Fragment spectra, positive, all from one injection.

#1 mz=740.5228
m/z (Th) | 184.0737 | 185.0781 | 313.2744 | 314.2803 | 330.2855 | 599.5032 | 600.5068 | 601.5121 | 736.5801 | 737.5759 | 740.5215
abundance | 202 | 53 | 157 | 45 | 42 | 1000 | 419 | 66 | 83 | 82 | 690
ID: Composition C41H75NO8P+; not identified further. Class: Glycerophospholipids. Estimated probability 1.00. Observed at 665 s.
Assigned peaks: 184.0737: C5H15NO4P+; 313.2744: C19H37O3+; 599.5032: C39H67O4+; 740.5215: precursor

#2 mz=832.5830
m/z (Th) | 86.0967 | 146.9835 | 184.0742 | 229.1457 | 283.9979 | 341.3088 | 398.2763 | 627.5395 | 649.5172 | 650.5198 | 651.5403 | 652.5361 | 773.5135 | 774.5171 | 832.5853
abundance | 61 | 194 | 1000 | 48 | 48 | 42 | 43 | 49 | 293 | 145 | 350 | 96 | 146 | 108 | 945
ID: Composition C46H84NNaO8P+; not identified further. Class: Glycerophospholipids. Another ion of the same compound would help confirm this. Estimated probability 0.92. Observed at 678 s.
Assigned peaks: 86.0967: C5H12N+; 146.9835: C4H4O4P+; 773.5135: C43H75NaO8P+ (loss of C3H9N); 774.5171: C43H76NaO8P+•; 832.5853: precursor

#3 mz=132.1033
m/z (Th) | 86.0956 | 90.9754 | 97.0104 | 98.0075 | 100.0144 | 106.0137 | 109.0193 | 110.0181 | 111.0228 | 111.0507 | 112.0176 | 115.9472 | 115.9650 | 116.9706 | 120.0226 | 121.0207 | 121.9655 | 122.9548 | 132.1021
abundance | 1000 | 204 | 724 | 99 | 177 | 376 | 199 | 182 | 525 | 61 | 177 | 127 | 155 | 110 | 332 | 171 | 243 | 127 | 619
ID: Unassigned. Observed at 679 s.

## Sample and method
Sample origin: Mus musculus
Instrument: Bruker impact HD (Q-TOF)
Preparation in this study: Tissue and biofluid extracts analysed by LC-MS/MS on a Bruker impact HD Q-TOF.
Material: maternal brain
Time: embryonic day 17.5
Treatment: poly(I:C) (maternal immune stimulation)
Project: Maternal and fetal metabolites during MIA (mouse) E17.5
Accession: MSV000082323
